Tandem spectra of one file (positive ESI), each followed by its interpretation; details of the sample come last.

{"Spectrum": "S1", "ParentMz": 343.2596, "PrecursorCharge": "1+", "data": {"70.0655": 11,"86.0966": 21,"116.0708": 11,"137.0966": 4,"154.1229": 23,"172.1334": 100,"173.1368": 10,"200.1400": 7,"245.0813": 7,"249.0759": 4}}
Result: Ion formula C18H35N2O4+; adduct and structure open. Eluted at 93 s.
Peak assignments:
  70.0655: C4H8N+
  86.0966: C5H12N+
  116.0708: C5H10NO2+
  137.0966: C9H13O+
  154.1229: C9H16NO+
  172.1334: C9H18NO2+

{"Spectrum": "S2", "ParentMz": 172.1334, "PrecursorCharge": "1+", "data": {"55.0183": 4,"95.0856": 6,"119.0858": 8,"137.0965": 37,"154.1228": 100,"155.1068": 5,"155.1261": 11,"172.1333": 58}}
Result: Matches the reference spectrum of gabapentin. Formula C9H17NO2, ion [M+H]+, structure O=C(O)CC1(CN)CCCCC1. (Organic acids and derivatives > Carboxylic acids and derivatives). Eluted at 94 s.
Peak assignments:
  55.0183: C3H3O+
  95.0856: C7H11+ (C2H7NO2 lost)
  119.0858: C9H11+ (2 H2O + NH3 lost)
  137.0965: C9H13O+ (H2O + NH3 lost)
  154.1228: C9H16NO+ (H2O lost)
  155.1068: C9H15O2+ (NH3 lost)
  172.1333: C9H18NO2+ precursor

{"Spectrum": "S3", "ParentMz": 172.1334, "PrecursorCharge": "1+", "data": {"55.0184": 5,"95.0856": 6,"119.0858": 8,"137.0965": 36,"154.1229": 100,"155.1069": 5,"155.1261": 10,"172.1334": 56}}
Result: Level 2: gabapentin | C9H17NO2 | [M+H]+ | O=C(O)CC1(CN)CCCCC1. Eluted at 83 s.
Peak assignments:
  55.0184: C3H3O+
  95.0856: C7H11+ (C2H7NO2 lost)
  119.0858: C9H11+ (2 H2O + NH3 lost)
  137.0965: C9H13O+ (H2O + NH3 lost)
  154.1229: C9H16NO+ (H2O lost)
  155.1069: C9H15O2+ (NH3 lost)
  172.1334: C9H18NO2+ precursor

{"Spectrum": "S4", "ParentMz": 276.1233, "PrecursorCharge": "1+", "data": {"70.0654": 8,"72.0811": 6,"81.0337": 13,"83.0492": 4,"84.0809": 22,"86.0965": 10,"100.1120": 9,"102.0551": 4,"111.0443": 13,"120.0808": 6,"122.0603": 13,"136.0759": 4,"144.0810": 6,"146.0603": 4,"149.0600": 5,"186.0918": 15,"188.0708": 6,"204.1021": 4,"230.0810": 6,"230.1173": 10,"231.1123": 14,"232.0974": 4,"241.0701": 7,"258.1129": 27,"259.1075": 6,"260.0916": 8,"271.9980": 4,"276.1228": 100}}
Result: Ion formula C15H18NO4+; adduct and structure open. Eluted at 95 s.
Possible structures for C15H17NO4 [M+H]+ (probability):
  O=C(O)C(Cc1ccccc1)NCc1ccc(CO)o1 (0.09)
  CC=CC=CC(=O)NC(Cc1ccc(O)cc1)C(=O)O (0.05)
  none of these (0.86)
Peak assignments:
  70.0654: C4H8N+
  72.0811: C4H10N+
  81.0337: C5H5O+
  83.0492: C5H7O+
  84.0809: C5H10N+
  86.0965: C5H12N+
  102.0551: C4H8NO2+
  111.0443: C6H7O2+
  120.0808: C8H10N+
  122.0603: C7H8NO+
  136.0759: C8H10NO+
  144.0810: C10H10N+
  146.0603: C9H8NO+
  149.0600: C9H9O2+
  186.0918: C12H12NO+ (C3H6O3 lost)
  188.0708: C11H10NO2+ (C4H8O2 lost)
  204.1021: C12H14NO2+ (C3H4O2 lost)
  230.0810: C13H12NO3+ (C2H6O lost)
  230.1173: C14H16NO2+ (CH2O2 lost)
  232.0974: C13H14NO3+ (C2H4O lost)
  258.1129: C15H16NO3+ (H2O lost)
  260.0916: C14H14NO4+ (CH4 lost)
  276.1228: C15H18NO4+ precursor

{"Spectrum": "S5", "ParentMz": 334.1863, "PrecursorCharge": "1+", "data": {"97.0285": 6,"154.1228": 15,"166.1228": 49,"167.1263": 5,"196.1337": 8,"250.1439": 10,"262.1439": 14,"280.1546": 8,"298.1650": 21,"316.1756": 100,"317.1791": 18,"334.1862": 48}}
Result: Ion C15H28NO7+, likely [M+H]+ of C15H27NO7; structure open. Eluted at 84 s.
Peak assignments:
  97.0285: C5H5O2+
  154.1228: C9H16NO+
  166.1228: C10H16NO+
  196.1337: C11H18NO2+
  250.1439: C14H20NO3+ (CH8O4 lost)
  262.1439: C15H20NO3+ (H8O4 lost)
  280.1546: C15H22NO4+ (3 H2O lost)
  298.1650: C15H24NO5+ (2 H2O lost)
  316.1756: C15H26NO6+ (H2O lost)
  334.1862: C15H28NO7+ precursor

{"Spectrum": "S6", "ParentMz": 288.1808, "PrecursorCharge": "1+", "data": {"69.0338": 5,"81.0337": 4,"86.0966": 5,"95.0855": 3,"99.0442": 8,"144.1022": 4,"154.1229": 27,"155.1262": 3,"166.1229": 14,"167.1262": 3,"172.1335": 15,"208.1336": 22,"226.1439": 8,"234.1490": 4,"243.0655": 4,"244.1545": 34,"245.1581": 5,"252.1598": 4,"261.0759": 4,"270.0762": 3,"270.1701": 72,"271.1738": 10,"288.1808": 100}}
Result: Ion formula probably C14H26NO5+. Eluted at 88 s.
Peak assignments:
  69.0338: C4H5O+
  81.0337: C5H5O+
  86.0966: C5H12N+
  95.0855: C7H11+
  99.0442: C5H7O2+
  144.1022: C7H14NO2+
  154.1229: C9H16NO+
  166.1229: C10H16NO+
  172.1335: C9H18NO2+
  208.1336: C12H18NO2+ (C2H8O3 lost)
  226.1439: C12H20NO3+ (C2H6O2 lost)
  234.1490: C14H20NO2+ (3 H2O lost)
  244.1545: C12H22NO4+ (C2H4O lost)
  252.1598: C14H22NO3+ (2 H2O lost)
  270.1701: C14H24NO4+ (H2O lost)
  288.1808: C14H26NO5+ precursor

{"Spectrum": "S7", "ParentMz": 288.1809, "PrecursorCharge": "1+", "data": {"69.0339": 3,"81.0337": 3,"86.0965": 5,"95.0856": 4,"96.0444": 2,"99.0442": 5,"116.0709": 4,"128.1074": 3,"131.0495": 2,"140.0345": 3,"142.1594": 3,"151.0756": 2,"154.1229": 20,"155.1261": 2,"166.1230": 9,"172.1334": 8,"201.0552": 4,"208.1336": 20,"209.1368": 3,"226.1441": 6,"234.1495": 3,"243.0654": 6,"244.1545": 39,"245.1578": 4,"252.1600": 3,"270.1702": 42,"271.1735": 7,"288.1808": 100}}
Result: Ion formula probably C14H26NO5+. Eluted at 98 s.
Peak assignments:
  69.0339: C4H5O+
  81.0337: C5H5O+
  86.0965: C5H12N+
  95.0856: C7H11+
  96.0444: C5H6NO+
  99.0442: C5H7O2+
  116.0709: C5H10NO2+
  128.1074: C7H14NO+
  131.0495: C9H7O+
  140.0345: C6H6NO3+
  142.1594: C9H20N+
  151.0756: C9H11O2+
  154.1229: C9H16NO+
  166.1230: C10H16NO+
  172.1334: C9H18NO2+
  208.1336: C12H18NO2+ (C2H8O3 lost)
  226.1441: C12H20NO3+ (C2H6O2 lost)
  234.1495: C14H20NO2+ (3 H2O lost)
  244.1545: C12H22NO4+ (C2H4O lost)
  252.1600: C14H22NO3+ (2 H2O lost)
  270.1702: C14H24NO4+ (H2O lost)
  288.1808: C14H26NO5+ precursor

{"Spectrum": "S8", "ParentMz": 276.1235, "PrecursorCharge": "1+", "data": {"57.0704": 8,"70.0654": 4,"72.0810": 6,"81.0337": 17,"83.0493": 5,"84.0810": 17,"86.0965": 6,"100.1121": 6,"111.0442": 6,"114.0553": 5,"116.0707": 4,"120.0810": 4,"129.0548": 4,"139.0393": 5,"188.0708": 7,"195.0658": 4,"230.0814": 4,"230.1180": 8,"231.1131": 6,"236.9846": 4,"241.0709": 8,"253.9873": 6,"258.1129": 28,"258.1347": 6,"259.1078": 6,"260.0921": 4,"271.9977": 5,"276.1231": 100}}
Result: Ion formula C15H18NO4+; adduct and structure open. Eluted at 84 s.
Possible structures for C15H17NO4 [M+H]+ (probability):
  CC=CC=CC(=O)NC(Cc1ccc(O)cc1)C(=O)O (0.06)
  O=C(O)C(Cc1ccccc1)NCc1ccc(CO)o1 (0.06)
  none of these (0.88)
Peak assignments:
  57.0704: C4H9+
  70.0654: C4H8N+
  72.0810: C4H10N+
  81.0337: C5H5O+
  83.0493: C5H7O+
  84.0810: C5H10N+
  86.0965: C5H12N+
  111.0442: C6H7O2+
  114.0553: C5H8NO2+
  116.0707: C5H10NO2+
  120.0810: C8H10N+
  129.0548: C6H9O3+
  139.0393: C7H7O3+
  188.0708: C11H10NO2+ (C4H8O2 lost)
  195.0658: C10H11O4+ (C5H7N lost)
  230.0814: C13H12NO3+ (C2H6O lost)
  230.1180: C14H16NO2+ (CH2O2 lost)
  258.1129: C15H16NO3+ (H2O lost)
  260.0921: C14H14NO4+ (CH4 lost)
  276.1231: C15H18NO4+ precursor

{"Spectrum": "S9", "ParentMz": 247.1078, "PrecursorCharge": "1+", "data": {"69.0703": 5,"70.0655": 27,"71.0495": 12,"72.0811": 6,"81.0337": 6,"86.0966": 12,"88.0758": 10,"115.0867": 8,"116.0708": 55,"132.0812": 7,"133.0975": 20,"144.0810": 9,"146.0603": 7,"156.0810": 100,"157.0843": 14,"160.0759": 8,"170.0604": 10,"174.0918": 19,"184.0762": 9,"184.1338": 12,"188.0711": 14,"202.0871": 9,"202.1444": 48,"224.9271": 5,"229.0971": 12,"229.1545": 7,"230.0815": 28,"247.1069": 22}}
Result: Ion C13H15N2O3+, likely [M+H]+ of C13H14N2O3; structure open. Eluted at 101 s.
Possible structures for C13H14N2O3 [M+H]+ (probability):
  O=C(O)C1Cc2c([nH]c3ccccc23)C(CO)N1 (0.20)
  none of these (0.80)
Peak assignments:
  69.0703: C5H9+
  70.0655: C4H8N+
  71.0495: C4H7O+
  72.0811: C4H10N+
  81.0337: C5H5O+
  88.0758: C4H10NO+
  115.0867: C5H11N2O+
  116.0708: C5H10NO2+
  132.0812: C9H10N+
  144.0810: C10H10N+
  146.0603: C9H8NO+
  156.0810: C11H10N+ (C2H5NO3 lost)
  160.0759: C10H10NO+ (C3H5NO2 lost)
  170.0604: C11H8NO+ (C2H7NO2 lost)
  174.0918: C11H12NO+ (C2H3NO2 lost)
  184.0762: C12H10NO+ (CH5NO2 lost)
  188.0711: C11H10NO2+ (C2H5NO lost)
  202.0871: C12H12NO2+ (CH3NO lost)
  229.0971: C13H13N2O2+ (H2O lost)
  230.0815: C13H12NO3+ (NH3 lost)
  247.1069: C13H15N2O3+ precursor

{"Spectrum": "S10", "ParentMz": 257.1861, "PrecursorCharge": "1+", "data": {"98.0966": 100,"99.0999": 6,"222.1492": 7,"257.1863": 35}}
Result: Ion C13H25N2O3+, likely [M+H]+ of C13H24N2O3; structure open. Class: Carboxylic acids and derivatives. Eluted at 99 s.
Peak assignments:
  98.0966: C6H12N+
  222.1492: C13H20NO2+ (H2O + NH3 lost)
  257.1863: C13H25N2O3+ precursor

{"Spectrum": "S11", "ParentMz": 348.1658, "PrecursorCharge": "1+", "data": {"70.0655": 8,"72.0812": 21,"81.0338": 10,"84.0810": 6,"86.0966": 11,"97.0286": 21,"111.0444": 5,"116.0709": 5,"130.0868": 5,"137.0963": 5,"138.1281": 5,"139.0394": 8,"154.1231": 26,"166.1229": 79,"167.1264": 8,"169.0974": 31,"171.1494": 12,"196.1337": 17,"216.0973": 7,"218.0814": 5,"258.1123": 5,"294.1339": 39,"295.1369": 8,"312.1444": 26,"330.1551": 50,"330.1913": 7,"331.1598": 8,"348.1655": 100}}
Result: Ion formula C15H26NO8+; adduct and structure open. Eluted at 99 s.
Peak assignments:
  70.0655: C4H8N+
  72.0812: C4H10N+
  81.0338: C5H5O+
  84.0810: C5H10N+
  86.0966: C5H12N+
  97.0286: C5H5O2+
  111.0444: C6H7O2+
  116.0709: C5H10NO2+
  130.0868: C6H12NO2+
  137.0963: C9H13O+
  138.1281: C9H16N+
  139.0394: C7H7O3+
  154.1231: C9H16NO+
  166.1229: C10H16NO+
  196.1337: C11H18NO2+
  218.0814: C12H12NO3+
  258.1123: C15H16NO3+ (H10O5 lost)
  294.1339: C15H20NO5+ (3 H2O lost)
  312.1444: C15H22NO6+ (2 H2O lost)
  330.1551: C15H24NO7+ (H2O lost)
  348.1655: C15H26NO8+ precursor

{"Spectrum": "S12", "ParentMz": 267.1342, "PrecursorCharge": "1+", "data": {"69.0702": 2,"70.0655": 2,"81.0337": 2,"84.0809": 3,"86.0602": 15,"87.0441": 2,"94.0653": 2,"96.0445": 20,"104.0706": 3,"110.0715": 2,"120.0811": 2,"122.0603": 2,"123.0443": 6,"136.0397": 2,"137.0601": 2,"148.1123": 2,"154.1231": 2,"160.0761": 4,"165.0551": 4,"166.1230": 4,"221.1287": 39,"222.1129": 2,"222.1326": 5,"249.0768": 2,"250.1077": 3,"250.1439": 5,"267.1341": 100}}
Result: Ion C13H19N2O4+, likely [M+H]+ of C13H18N2O4; structure open. Class: Carboxylic acids and derivatives. Eluted at 99 s.
Possible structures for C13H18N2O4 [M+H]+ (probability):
  2-(4-aminobutanoylamino)-3-(4-hydroxyphenyl)propanoic acid, NCCCC(=O)NC(Cc1ccc(O)cc1)C(=O)O (0.48)
  CC(CC(N)=O)NC(Cc1ccc(O)cc1)C(=O)O (0.09)
  CNCCC(=O)NC(Cc1ccc(O)cc1)C(=O)O (0.03)
  none of these (0.40)
Peak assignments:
  69.0702: C5H9+
  70.0655: C4H8N+
  81.0337: C5H5O+
  84.0809: C5H10N+
  86.0602: C4H8NO+
  87.0441: C4H7O2+
  94.0653: C6H8N+
  96.0445: C5H6NO+
  104.0706: C4H10NO2+
  120.0811: C8H10N+
  122.0603: C7H8NO+
  123.0443: C7H7O2+
  136.0397: C7H6NO2+
  137.0601: C8H9O2+
  148.1123: C10H14N+
  154.1231: C9H16NO+
  160.0761: C10H10NO+
  165.0551: C9H9O3+
  166.1230: C10H16NO+
  221.1287: C12H17N2O2+ (CH2O2 lost)
  222.1129: C12H16NO3+ (CH3NO lost)
  250.1077: C13H16NO4+ (NH3 lost)
  267.1341: C13H19N2O4+ precursor

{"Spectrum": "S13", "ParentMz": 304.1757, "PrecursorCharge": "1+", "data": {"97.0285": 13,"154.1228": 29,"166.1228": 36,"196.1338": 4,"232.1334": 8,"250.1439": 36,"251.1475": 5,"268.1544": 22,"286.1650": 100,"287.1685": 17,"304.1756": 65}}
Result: Ion formula C14H26NO6+; adduct and structure open. Eluted at 97 s.
Peak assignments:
  97.0285: C5H5O2+
  154.1228: C9H16NO+
  166.1228: C10H16NO+
  196.1338: C11H18NO2+
  232.1334: C14H18NO2+ (H8O4 lost)
  250.1439: C14H20NO3+ (3 H2O lost)
  268.1544: C14H22NO4+ (2 H2O lost)
  286.1650: C14H24NO5+ (H2O lost)
  304.1756: C14H26NO6+ precursor

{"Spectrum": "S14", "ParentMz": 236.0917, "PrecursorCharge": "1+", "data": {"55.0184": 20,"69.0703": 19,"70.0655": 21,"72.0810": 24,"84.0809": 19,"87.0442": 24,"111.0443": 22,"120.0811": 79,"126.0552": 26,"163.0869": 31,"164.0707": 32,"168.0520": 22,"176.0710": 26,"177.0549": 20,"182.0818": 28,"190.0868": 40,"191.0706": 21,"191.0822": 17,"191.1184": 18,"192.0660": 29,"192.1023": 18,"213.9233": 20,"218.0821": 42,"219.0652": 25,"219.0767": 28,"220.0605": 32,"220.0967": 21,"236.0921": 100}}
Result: Ion C12H14NO4+, likely [M+H]+ of C12H13NO4; structure open. Eluted at 92 s.
Possible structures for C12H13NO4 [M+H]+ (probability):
  3-(4-hydroxyphenyl)-2-(prop-2-enoylamino)propanoic acid, C=CC(=O)NC(Cc1ccc(O)cc1)C(=O)O (0.30)
  none of these (0.70)
Peak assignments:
  55.0184: C3H3O+
  69.0703: C5H9+
  70.0655: C4H8N+
  72.0810: C4H10N+
  84.0809: C5H10N+
  87.0442: C4H7O2+
  111.0443: C6H7O2+
  120.0811: C8H10N+
  126.0552: C6H8NO2+
  164.0707: C9H10NO2+ (C3H4O2 lost)
  176.0710: C10H10NO2+ (C2H4O2 lost)
  177.0549: C10H9O3+ (C2H5NO lost)
  182.0818: C9H12NO3+ (C3H2O lost)
  190.0868: C11H12NO2+ (CH2O2 lost)
  191.0706: C11H11O3+ (CH3NO lost)
  192.0660: C10H10NO3+ (C2H4O lost)
  192.1023: C11H14NO2+ (CO2 lost)
  218.0821: C12H12NO3+ (H2O lost)
  219.0652: C12H11O4+ (NH3 lost)
  220.0605: C11H10NO4+ (CH4 lost)
  236.0921: C12H14NO4+ precursor

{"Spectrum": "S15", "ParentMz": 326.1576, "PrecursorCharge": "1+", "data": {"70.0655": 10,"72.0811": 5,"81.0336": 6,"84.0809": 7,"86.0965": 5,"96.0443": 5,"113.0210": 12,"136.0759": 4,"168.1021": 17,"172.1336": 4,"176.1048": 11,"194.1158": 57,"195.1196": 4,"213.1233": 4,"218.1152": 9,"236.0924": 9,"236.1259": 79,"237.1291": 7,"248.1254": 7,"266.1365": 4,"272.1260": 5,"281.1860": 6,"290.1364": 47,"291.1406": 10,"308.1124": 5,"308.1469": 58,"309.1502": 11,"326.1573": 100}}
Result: Ion C14H25NNaO6+, likely [M+Na]+ of C14H25NO6; structure open. Eluted at 84 s.
Possible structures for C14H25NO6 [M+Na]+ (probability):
  CC(C)CC1CC(=O)N(CC2(O)OCC(O)C(O)C2O)C1 (0.29)
  none of these (0.71)
Peak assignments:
  70.0655: C4H8N+
  72.0811: C4H10N+
  81.0336: C5H5O+
  84.0809: C5H10N+
  86.0965: C5H12N+
  96.0443: C5H6NO+
  113.0210: C3H6NaO3+
  136.0759: C8H10NO+
  168.1021: C9H14NO2+
  172.1336: C9H18NO2+
  176.1048: C9H15NNaO+
  194.1158: C9H17NNaO2+
  218.1152: C11H17NNaO2+
  236.1259: C11H19NNaO3+ (C3H6O3 lost)
  248.1254: C12H19NNaO3+ (C2H6O3 lost)
  266.1365: C12H21NNaO4+ (C2H4O2 lost)
  308.1469: C14H23NNaO5+ (H2O lost)
  326.1573: C14H25NNaO6+ precursor

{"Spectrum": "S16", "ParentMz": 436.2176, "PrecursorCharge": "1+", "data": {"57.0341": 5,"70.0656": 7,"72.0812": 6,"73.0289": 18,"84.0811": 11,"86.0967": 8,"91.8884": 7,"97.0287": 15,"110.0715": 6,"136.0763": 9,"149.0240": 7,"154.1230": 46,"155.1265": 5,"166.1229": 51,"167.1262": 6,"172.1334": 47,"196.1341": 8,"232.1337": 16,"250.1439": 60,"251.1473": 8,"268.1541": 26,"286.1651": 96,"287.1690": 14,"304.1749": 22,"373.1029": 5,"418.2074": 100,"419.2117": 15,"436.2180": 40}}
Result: Ion C19H34NO10+, likely [M+H]+ of C19H33NO10; structure open. Eluted at 86 s.
Peak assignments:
  57.0341: C3H5O+
  70.0656: C4H8N+
  72.0812: C4H10N+
  73.0289: C3H5O2+
  84.0811: C5H10N+
  86.0967: C5H12N+
  97.0287: C5H5O2+
  136.0763: C8H10NO+
  149.0240: C8H5O3+
  154.1230: C9H16NO+
  166.1229: C10H16NO+
  172.1334: C9H18NO2+
  196.1341: C11H18NO2+
  232.1337: C14H18NO2+
  268.1541: C14H22NO4+
  286.1651: C14H24NO5+
  418.2074: C19H32NO9+ (H2O lost)
  436.2180: C19H34NO10+ precursor

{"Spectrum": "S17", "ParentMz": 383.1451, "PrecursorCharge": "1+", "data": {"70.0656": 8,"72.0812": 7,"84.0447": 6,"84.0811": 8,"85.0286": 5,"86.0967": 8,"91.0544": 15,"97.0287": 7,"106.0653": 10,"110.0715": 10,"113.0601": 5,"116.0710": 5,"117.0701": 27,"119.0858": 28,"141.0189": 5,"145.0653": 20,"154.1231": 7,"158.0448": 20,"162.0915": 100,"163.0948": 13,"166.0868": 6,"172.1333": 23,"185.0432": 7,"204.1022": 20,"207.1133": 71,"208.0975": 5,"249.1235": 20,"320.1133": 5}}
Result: Ion C17H23N2O8+, likely [M+H]+ of C17H22N2O8; structure open. Class: Organooxygen compounds. Eluted at 81 s.
Possible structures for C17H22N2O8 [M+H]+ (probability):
  CCC(C(N)=O)(C(=O)NC1OC(C(=O)O)C(O)C(O)C1O)c1ccccc1 (in silico) (0.18)
  none of these (0.82)
Peak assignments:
  70.0656: C4H8N+
  72.0812: C4H10N+
  84.0447: C4H6NO+
  84.0811: C5H10N+
  85.0286: C4H5O2+
  86.0967: C5H12N+
  91.0544: C7H7+
  97.0287: C5H5O2+
  106.0653: C7H8N+
  113.0601: C6H9O2+
  116.0710: C5H10NO2+
  117.0701: C9H9+
  119.0858: C9H11+
  141.0189: C6H5O4+
  145.0653: C10H9O+
  154.1231: C9H16NO+
  158.0448: C6H8NO4+
  162.0915: C10H12NO+
  166.0868: C9H12NO2+
  172.1333: C9H18NO2+
  204.1022: C12H14NO2+
  207.1133: C11H15N2O2+
  208.0975: C11H14NO3+
  249.1235: C13H17N2O3+
  320.1133: C16H18NO6+ (CH5NO2 lost)

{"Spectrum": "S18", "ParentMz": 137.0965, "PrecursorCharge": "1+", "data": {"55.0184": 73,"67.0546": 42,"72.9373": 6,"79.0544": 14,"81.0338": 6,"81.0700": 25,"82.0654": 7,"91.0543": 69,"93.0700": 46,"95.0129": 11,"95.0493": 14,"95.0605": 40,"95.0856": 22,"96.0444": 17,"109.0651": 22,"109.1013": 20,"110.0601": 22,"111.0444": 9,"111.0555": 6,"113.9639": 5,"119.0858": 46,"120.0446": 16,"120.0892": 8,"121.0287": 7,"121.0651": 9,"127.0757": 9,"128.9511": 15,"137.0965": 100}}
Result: Ion formula C9H13O+; adduct and structure open. Possibly formed in the source. Eluted at 81 s.
Peak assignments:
  55.0184: C3H3O+ (C6H10 lost)
  67.0546: C5H7+ (C4H6O lost)
  79.0544: C6H7+ (C3H6O lost)
  81.0338: C5H5O+ (C4H8 lost)
  81.0700: C6H9+ (C3H4O lost)
  91.0543: C7H7+ (C2H6O lost)
  93.0700: C7H9+ (C2H4O lost)
  95.0493: C6H7O+ (C3H6 lost)
  95.0856: C7H11+ (C2H2O lost)
  109.0651: C7H9O+ (C2H4 lost)
  109.1013: C8H13+ (CO lost)
  119.0858: C9H11+ (H2O lost)
  121.0651: C8H9O+ (CH4 lost)
  137.0965: C9H13O+ precursor

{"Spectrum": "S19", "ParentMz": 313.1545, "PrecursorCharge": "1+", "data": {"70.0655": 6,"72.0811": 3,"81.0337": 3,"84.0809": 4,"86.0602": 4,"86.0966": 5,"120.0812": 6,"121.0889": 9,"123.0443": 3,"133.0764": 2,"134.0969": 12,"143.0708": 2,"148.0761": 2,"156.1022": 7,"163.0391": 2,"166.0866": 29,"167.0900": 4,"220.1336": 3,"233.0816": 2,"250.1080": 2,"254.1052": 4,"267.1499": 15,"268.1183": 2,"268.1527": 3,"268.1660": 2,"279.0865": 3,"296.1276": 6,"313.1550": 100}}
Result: Ion C18H21N2O3+, likely [M+H]+ of C18H20N2O3; structure open. Eluted at 100 s.
Possible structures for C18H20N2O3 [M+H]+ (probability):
  Phe-Phe, NC(Cc1ccccc1)C(=O)NC(Cc1ccccc1)C(=O)O (0.13)
  none of these (0.87)
Peak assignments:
  70.0655: C4H8N+
  72.0811: C4H10N+
  81.0337: C5H5O+
  84.0809: C5H10N+
  86.0602: C4H8NO+
  86.0966: C5H12N+
  120.0812: C8H10N+
  121.0889: C8H11N+•
  123.0443: C7H7O2+
  133.0764: C8H9N2+
  134.0969: C9H12N+
  143.0708: C7H11O3+
  148.0761: C9H10NO+
  156.1022: C8H14NO2+
  163.0391: C9H7O3+
  166.0866: C9H12NO2+
  220.1336: C13H18NO2+ (C5H3NO lost)
  254.1052: C15H14N2O2+•
  267.1499: C17H19N2O+ (CH2O2 lost)
  296.1276: C18H18NO3+ (NH3 lost)
  313.1550: C18H21N2O3+ precursor

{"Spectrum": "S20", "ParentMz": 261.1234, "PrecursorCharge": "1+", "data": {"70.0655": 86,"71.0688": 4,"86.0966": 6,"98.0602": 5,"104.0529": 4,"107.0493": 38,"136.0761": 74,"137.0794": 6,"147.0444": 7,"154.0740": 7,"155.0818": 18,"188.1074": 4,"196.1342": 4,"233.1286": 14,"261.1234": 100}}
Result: [M+H]+, C14H16N2O3, O=C1C(Cc2ccc(O)cc2)N=C(O)C2CCCN12, cyclo(tyrosyl-prolyl) [level 2]. Eluted at 90 s.
Peak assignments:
  70.0655: C4H8N+ pyrrolinium (proline/pyrrolidine immonium)
  98.0602: C5H8NO+
  107.0493: C7H7O+ hydroxybenzyl
  136.0761: C8H10NO+ tyrosine immonium
  147.0444: C9H7O2+
  155.0818: C7H11N2O2+
  188.1074: C12H14NO+ (C2H3NO2 lost)
  233.1286: C13H17N2O2+ (CO lost)
  261.1234: C14H17N2O3+ precursor

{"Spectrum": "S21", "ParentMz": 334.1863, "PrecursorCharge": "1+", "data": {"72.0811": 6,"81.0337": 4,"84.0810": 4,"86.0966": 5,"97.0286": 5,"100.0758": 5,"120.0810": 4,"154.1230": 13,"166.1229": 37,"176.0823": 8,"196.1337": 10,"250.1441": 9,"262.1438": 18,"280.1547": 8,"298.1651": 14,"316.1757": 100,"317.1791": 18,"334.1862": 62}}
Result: Ion C15H28NO7+, likely [M+H]+ of C15H27NO7; structure open. Eluted at 95 s.
Peak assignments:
  72.0811: C4H10N+
  81.0337: C5H5O+
  84.0810: C5H10N+
  86.0966: C5H12N+
  97.0286: C5H5O2+
  100.0758: C5H10NO+
  120.0810: C8H10N+
  154.1230: C9H16NO+
  166.1229: C10H16NO+
  196.1337: C11H18NO2+
  250.1441: C14H20NO3+ (CH8O4 lost)
  262.1438: C15H20NO3+ (H8O4 lost)
  280.1547: C15H22NO4+ (3 H2O lost)
  298.1651: C15H24NO5+ (2 H2O lost)
  316.1757: C15H26NO6+ (H2O lost)
  334.1862: C15H28NO7+ precursor

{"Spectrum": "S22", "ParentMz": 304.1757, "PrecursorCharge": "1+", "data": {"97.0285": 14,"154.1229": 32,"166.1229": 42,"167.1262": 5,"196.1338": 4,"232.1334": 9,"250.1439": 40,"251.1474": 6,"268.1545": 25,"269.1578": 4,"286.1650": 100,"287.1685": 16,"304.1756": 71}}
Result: Ion formula C14H26NO6+; adduct and structure open. Eluted at 86 s.
Peak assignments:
  97.0285: C5H5O2+
  154.1229: C9H16NO+
  166.1229: C10H16NO+
  196.1338: C11H18NO2+
  232.1334: C14H18NO2+ (H8O4 lost)
  250.1439: C14H20NO3+ (3 H2O lost)
  268.1545: C14H22NO4+ (2 H2O lost)
  286.1650: C14H24NO5+ (H2O lost)
  304.1756: C14H26NO6+ precursor

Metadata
Sample origin: Homo sapiens
MS platform: Q Exactive
Preparation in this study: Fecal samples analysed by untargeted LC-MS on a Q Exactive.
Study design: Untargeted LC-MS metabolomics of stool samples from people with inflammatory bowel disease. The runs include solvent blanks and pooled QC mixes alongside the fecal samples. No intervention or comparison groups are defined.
Material: feces
Clinical group: inflammatory bowel disease
Study: IBD Stool Samples Metabolomics
Keywords: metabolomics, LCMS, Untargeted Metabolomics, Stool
